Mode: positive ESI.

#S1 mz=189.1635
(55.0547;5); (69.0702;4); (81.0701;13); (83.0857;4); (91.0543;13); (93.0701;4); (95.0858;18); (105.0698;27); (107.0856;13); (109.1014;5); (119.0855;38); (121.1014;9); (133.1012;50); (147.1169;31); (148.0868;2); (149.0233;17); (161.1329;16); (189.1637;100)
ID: The ion is C14H21+. May be an in-source fragment. (p = 1.00). RT = 8.0 min.
Peak formulas, by exact mass: 189.1637 = C14H21+ precursor; 161.1329 = C12H17+ (C2H4 lost); 147.1169 = C11H15+ (C3H6 lost); 133.1012 = C10H13+ (C4H8 lost); 121.1014 = C9H13+ (C5H8 lost); 119.0855 = C9H11+ (C5H10 lost); 109.1014 = C8H13+ (C6H8 lost); 107.0856 = C8H11+ (C6H10 lost); 105.0698 = C8H9+ (C6H12 lost); 95.0858 = C7H11+ (C7H10 lost); 93.0701 = C7H9+ (C7H12 lost); 91.0543 = C7H7+ (C7H14 lost); 83.0857 = C6H11+ (C8H10 lost); 81.0701 = C6H9+ (C8H12 lost); 69.0702 = C5H9+ (C9H12 lost); 55.0547 = C4H7+ (C10H14 lost)

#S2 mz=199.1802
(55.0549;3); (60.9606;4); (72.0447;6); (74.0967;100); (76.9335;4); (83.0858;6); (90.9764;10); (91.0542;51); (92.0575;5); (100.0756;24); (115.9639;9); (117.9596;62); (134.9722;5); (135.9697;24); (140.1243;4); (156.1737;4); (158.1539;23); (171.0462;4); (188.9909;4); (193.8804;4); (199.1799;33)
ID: Ion C11H23N2O+, likely [M+H]+ of C11H22N2O; structure open. Class: Organic carbonic acids and derivatives. (p = 0.94). RT = 8.5 min.
Candidates for C11H22N2O [M+H]+, with the chance of each: 3-cyclohexyl-1,1-diethylurea, CCN(CC)C(=O)NC1CCCCC1, p=38%; not listed, p=62%
Peak formulas, by exact mass: 199.1799 = C11H23N2O+ precursor; 158.1539 = C9H20NO+ (C2H3N lost); 156.1737 = C10H22N+ (HNCO lost); 100.0756 = C5H10NO+ (C6H13N lost); 91.0542 = C7H7+ (C4H16N2O lost); 83.0858 = C6H11+ (C5H12N2O lost); 74.0967 = C4H12N+ (C7H11NO lost); 72.0447 = C3H6NO+ (C8H17N lost)

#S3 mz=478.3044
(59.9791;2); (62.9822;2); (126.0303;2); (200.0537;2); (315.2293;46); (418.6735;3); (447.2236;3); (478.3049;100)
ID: Not annotated. RT = 7.9 min

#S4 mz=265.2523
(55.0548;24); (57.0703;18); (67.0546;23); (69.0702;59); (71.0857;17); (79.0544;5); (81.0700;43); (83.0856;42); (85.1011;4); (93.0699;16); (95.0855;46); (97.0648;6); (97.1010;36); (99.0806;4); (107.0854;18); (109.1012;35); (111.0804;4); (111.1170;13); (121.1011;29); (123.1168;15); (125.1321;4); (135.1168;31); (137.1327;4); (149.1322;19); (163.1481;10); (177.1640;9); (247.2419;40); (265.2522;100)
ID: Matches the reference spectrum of FA 18:1: C18H34O2, ion [M+H-H2O]+. The chain is known only by its carbons and double bonds. (fatty acid). RT = 8.3 min.
Peak formulas, by exact mass: 265.2522 = C18H33O+ precursor; 247.2419 = C18H31+ (H2O lost); 177.1640 = C13H21+ (C5H12O lost); 163.1481 = C12H19+ (C6H14O lost); 149.1322 = C11H17+ (C7H16O lost); 137.1327 = C10H17+ (C8H16O lost); 135.1168 = C10H15+ (C8H18O lost); 125.1321 = C9H17+ (C9H16O lost); 123.1168 = C9H15+ (C9H18O lost); 121.1011 = C9H13+ (C9H20O lost); 111.1170 = C8H15+ (C10H18O lost); 111.0804 = C7H11O+ (C11H22 lost); 109.1012 = C8H13+ (C10H20O lost); 107.0854 = C8H11+ (C10H22O lost); 99.0806 = C6H11O+ (C12H22 lost); 97.1010 = C7H13+ (C11H20O lost); 97.0648 = C6H9O+ (C12H24 lost); 95.0855 = C7H11+ (C11H22O lost); 93.0699 = C7H9+ (C11H24O lost); 85.1011 = C6H13+ (C12H20O lost); 83.0856 = C6H11+ (C12H22O lost); 81.0700 = C6H9+ (C12H24O lost); 79.0544 = C6H7+ (C12H26O lost); 71.0857 = C5H11+ (C13H22O lost); 69.0702 = C5H9+ (C13H24O lost); 67.0546 = C5H7+ (C13H26O lost); 57.0703 = C4H9+; 55.0548 = C4H7+

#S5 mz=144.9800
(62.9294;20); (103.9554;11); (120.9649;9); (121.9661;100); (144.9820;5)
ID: Unassigned. RT = 9.6 min

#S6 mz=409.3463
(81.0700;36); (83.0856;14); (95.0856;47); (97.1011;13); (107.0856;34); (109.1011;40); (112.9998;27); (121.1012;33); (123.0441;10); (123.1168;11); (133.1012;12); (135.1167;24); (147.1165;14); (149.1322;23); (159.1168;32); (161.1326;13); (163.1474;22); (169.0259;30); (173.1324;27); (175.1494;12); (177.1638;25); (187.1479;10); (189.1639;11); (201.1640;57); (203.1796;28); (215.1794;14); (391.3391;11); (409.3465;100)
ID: The ion is C29H45O+. (p = 1.00). RT = 8.1 min.
Peak formulas, by exact mass: 409.3465 = C29H45O+ precursor; 215.1794 = C16H23+ (C13H22O lost); 203.1796 = C15H23+; 201.1640 = C15H21+; 189.1639 = C14H21+; 187.1479 = C14H19+; 177.1638 = C13H21+; 173.1324 = C13H17+; 163.1474 = C12H19+; 161.1326 = C12H17+; 159.1168 = C12H15+; 149.1322 = C11H17+; 147.1165 = C11H15+; 135.1167 = C10H15+; 133.1012 = C10H13+; 123.1168 = C9H15+; 121.1012 = C9H13+; 109.1011 = C8H13+; 107.0856 = C8H11+; 97.1011 = C7H13+; 95.0856 = C7H11+; 83.0856 = C6H11+; 81.0700 = C6H9+

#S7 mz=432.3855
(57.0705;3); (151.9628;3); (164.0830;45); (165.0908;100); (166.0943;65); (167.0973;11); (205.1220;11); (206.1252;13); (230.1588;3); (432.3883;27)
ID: Unassigned. RT = 10.0 min

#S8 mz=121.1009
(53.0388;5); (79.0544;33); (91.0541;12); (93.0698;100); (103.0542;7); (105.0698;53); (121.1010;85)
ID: The ion is C9H13+. (p = 1.00). RT = 9.3 min.
Peak formulas, by exact mass: 121.1010 = C9H13+ precursor; 105.0698 = C8H9+ (CH4 lost); 93.0698 = C7H9+ (C2H4 lost); 91.0541 = C7H7+ (C2H6 lost); 79.0544 = C6H7+ (C3H6 lost); 53.0388 = C4H5+ (C5H8 lost)

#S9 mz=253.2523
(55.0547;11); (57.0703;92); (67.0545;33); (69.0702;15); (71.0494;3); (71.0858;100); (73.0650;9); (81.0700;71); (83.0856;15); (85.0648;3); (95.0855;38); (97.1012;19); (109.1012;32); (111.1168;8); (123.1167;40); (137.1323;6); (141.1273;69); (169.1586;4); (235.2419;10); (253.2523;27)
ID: The ion is C17H33O+. Class: Fatty Acyls. (p = 1.00). RT = 8.2 min.
Peak formulas, by exact mass: 253.2523 = C17H33O+ precursor; 235.2419 = C17H31+ (H2O lost); 169.1586 = C11H21O+ (C6H12 lost); 141.1273 = C9H17O+ (C8H16 lost); 137.1323 = C10H17+ (C7H16O lost); 123.1167 = C9H15+ (C8H18O lost); 111.1168 = C8H15+ (C9H18O lost); 109.1012 = C8H13+ (C9H20O lost); 97.1012 = C7H13+ (C10H20O lost); 95.0855 = C7H11+ (C10H22O lost); 83.0856 = C6H11+ (C11H22O lost); 81.0700 = C6H9+ (C11H24O lost); 73.0650 = C4H9O+ (C13H24 lost); 71.0858 = C5H11+ (C12H22O lost); 69.0702 = C5H9+ (C12H24O lost); 67.0545 = C5H7+ (C12H26O lost); 57.0703 = C4H9+ (C13H24O lost); 55.0547 = C4H7+ (C13H26O lost)

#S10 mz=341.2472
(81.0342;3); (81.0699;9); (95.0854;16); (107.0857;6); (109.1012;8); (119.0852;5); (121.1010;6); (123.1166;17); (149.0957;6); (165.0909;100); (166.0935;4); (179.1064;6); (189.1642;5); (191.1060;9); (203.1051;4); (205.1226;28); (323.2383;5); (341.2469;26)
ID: The ion is C23H33O2+. (p = 0.98). RT = 9.3 min.
Peak formulas, by exact mass: 341.2469 = C23H33O2+ precursor; 323.2383 = C23H31O+ (H2O lost); 205.1226 = C13H17O2+ (C10H16 lost); 191.1060 = C12H15O2+ (C11H18 lost); 189.1642 = C14H21+ (C9H12O2 lost); 179.1064 = C11H15O2+ (C12H18 lost); 165.0909 = C10H13O2+ (C13H20 lost); 149.0957 = C10H13O+ (C13H20O lost); 123.1166 = C9H15+; 121.1010 = C9H13+; 119.0852 = C9H11+; 109.1012 = C8H13+; 107.0857 = C8H11+; 95.0854 = C7H11+; 81.0699 = C6H9+

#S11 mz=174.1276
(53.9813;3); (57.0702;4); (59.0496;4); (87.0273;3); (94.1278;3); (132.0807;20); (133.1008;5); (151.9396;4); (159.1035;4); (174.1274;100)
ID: Ion C12H16N+, likely [M+H]+ of C12H15N; structure open. (p = 0.97). RT = 9.1 min.
Candidates, with the chance of each: Pentedrone, CCCC(NC)C(=O)c1ccccc1 as [M+H-H2O]+, p=13%; 6-methyl-7-propan-2-yl-3H-indole, Cc1ccc2c(c1C(C)C)N=CC2 as [M+H]+, p=4%; not listed, p=83%
Peak formulas, by exact mass: 174.1274 = C12H16N+ precursor; 159.1035 = C11H13N+•; 133.1008 = C10H13+ (C2H3N lost); 132.0807 = C9H10N+ (C3H6 lost); 57.0702 = C4H9+ (C8H7N lost)

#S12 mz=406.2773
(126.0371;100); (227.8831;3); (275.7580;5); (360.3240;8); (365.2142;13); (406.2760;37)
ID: Not annotated. RT = 8.9 min

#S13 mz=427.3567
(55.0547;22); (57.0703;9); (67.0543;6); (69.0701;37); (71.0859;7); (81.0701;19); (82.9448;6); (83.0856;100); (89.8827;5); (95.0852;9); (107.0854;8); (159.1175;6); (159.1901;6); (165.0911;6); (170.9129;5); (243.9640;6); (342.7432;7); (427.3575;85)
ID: The ion is C29H47O2+. Class: Steroids and steroid derivatives. (p = 1.00). RT = 9.1 min.
Peak formulas, by exact mass: 427.3575 = C29H47O2+ precursor; 165.0911 = C10H13O2+; 159.1175 = C12H15+; 107.0854 = C8H11+; 95.0852 = C7H11+; 83.0856 = C6H11+; 81.0701 = C6H9+; 71.0859 = C5H11+; 69.0701 = C5H9+; 67.0543 = C5H7+; 57.0703 = C4H9+; 55.0547 = C4H7+

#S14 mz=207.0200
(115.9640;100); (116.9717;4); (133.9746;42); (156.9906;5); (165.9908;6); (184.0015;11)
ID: No annotation. RT = 9.5 min

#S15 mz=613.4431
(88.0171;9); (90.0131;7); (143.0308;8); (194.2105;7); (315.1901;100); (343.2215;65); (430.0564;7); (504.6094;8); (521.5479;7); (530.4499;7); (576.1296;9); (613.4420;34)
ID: No confident match or formula. RT = 8.1 min

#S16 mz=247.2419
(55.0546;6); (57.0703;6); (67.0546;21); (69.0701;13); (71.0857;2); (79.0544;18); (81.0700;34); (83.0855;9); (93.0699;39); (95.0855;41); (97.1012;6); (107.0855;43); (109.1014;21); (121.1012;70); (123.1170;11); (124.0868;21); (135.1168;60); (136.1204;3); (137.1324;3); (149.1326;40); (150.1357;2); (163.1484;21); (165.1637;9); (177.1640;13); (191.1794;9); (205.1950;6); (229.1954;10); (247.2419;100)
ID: The ion is C18H31+. (p = 1.00). RT = 8.0 min.
Peak formulas, by exact mass: 247.2419 = C18H31+ precursor; 205.1950 = C15H25+ (C3H6 lost); 191.1794 = C14H23+ (C4H8 lost); 177.1640 = C13H21+ (C5H10 lost); 165.1637 = C12H21+ (C6H10 lost); 163.1484 = C12H19+ (C6H12 lost); 149.1326 = C11H17+ (C7H14 lost); 137.1324 = C10H17+ (C8H14 lost); 135.1168 = C10H15+ (C8H16 lost); 123.1170 = C9H15+ (C9H16 lost); 121.1012 = C9H13+ (C9H18 lost); 109.1014 = C8H13+ (C10H18 lost); 107.0855 = C8H11+ (C10H20 lost); 97.1012 = C7H13+ (C11H18 lost); 95.0855 = C7H11+ (C11H20 lost); 93.0699 = C7H9+ (C11H22 lost); 83.0855 = C6H11+ (C12H20 lost); 81.0700 = C6H9+ (C12H22 lost); 79.0544 = C6H7+ (C12H24 lost); 69.0701 = C5H9+ (C13H22 lost); 67.0546 = C5H7+ (C13H24 lost); 57.0703 = C4H9+ (C14H22 lost); 55.0546 = C4H7+ (C14H24 lost)

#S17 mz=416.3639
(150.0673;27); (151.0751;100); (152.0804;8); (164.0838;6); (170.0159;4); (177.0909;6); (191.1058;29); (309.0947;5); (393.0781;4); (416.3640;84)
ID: Unknown. RT = 9.8 min

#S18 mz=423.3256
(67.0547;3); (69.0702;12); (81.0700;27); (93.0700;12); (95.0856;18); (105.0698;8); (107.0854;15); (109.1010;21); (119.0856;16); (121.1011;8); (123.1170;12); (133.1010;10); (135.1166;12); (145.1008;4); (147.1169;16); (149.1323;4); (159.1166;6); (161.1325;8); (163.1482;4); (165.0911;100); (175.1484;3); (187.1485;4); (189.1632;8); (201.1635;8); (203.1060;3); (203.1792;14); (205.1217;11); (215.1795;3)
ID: The ion is C29H43O2+. (p = 1.00). RT = 7.9 min.
Candidates, with the chance of each: Vatiquinone, CC(C)=CCCC(C)=CCCC(C)=CCCC(C)(O)CCC1=C(C)C(=O)C(C)=C(C)C1=O as [M+H-H2O]+, p=30%; CC(C)=CCCC(C)=CC=CC(C)=CCCC1(C)CCc2c(C)c(O)c(C)c(C)c2O1 as [M+H]+, p=10%; not listed, p=60%
Peak formulas, by exact mass: 205.1217 = C13H17O2+; 203.1792 = C15H23+; 201.1635 = C15H21+; 189.1632 = C14H21+; 187.1485 = C14H19+; 165.0911 = C10H13O2+; 161.1325 = C12H17+; 159.1166 = C12H15+; 147.1169 = C11H15+; 145.1008 = C11H13+; 135.1166 = C10H15+; 133.1010 = C10H13+; 123.1170 = C9H15+; 121.1011 = C9H13+; 119.0856 = C9H11+; 109.1010 = C8H13+; 107.0854 = C8H11+; 105.0698 = C8H9+; 95.0856 = C7H11+; 93.0700 = C7H9+; 81.0700 = C6H9+; 69.0702 = C5H9+

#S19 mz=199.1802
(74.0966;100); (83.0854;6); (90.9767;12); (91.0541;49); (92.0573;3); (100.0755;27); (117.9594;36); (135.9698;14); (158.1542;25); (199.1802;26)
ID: Ion C11H23N2O+, likely [M+H]+ of C11H22N2O; structure open. Class: Organic carbonic acids and derivatives. (p = 0.95). RT = 9.0 min.
Candidates for C11H22N2O [M+H]+, with the chance of each: 3-cyclohexyl-1,1-diethylurea, CCN(CC)C(=O)NC1CCCCC1, p=38%; not listed, p=62%
Peak formulas, by exact mass: 199.1802 = C11H23N2O+ precursor; 158.1542 = C9H20NO+ (C2H3N lost); 100.0755 = C5H10NO+ (C6H13N lost); 91.0541 = C7H7+ (C4H16N2O lost); 83.0854 = C6H11+ (C5H12N2O lost); 74.0966 = C4H12N+ (C7H11NO lost)

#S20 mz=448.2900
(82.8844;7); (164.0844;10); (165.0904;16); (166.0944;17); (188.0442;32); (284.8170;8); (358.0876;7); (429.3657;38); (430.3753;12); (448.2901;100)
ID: Unassigned. RT = 8.8 min

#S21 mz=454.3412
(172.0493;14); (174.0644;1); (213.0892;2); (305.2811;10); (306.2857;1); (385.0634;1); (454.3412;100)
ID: Unassigned. RT = 8.5 min

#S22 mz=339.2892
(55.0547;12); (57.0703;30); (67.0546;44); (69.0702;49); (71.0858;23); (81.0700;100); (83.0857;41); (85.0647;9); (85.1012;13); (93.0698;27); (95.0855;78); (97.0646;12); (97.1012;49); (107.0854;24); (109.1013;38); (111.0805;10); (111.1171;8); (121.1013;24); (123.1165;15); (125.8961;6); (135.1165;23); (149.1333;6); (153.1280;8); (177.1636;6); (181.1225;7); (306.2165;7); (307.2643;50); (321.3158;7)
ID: Ion C21H39O3+, likely [M+H-H2O]+ of C21H40O4; structure open. Class: Glycerolipids. (p = 0.95). RT = 8.4 min.
Peak formulas, by exact mass: 307.2643 = C20H35O2+ (CH4O lost); 181.1225 = C11H17O2+ (C10H22O lost); 177.1636 = C13H21+ (C8H18O3 lost); 153.1280 = C10H17O+ (C11H22O2 lost); 149.1333 = C11H17+ (C10H22O3 lost); 135.1165 = C10H15+; 123.1165 = C9H15+; 121.1013 = C9H13+; 111.1171 = C8H15+; 111.0805 = C7H11O+; 109.1013 = C8H13+; 107.0854 = C8H11+; 97.1012 = C7H13+; 97.0646 = C6H9O+; 95.0855 = C7H11+; 93.0698 = C7H9+; 85.1012 = C6H13+; 85.0647 = C5H9O+; 83.0857 = C6H11+; 81.0700 = C6H9+; 71.0858 = C5H11+; 69.0702 = C5H9+; 67.0546 = C5H7+; 57.0703 = C4H9+; 55.0547 = C4H7+

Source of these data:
Sample origin: Homo sapiens
Instrument: Q Exactive
Preparation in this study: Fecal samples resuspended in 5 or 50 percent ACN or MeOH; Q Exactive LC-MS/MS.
This injection: material: feces; extract: 50% acetonitrile
Dataset: Fecal characterization test dataset
MassIVE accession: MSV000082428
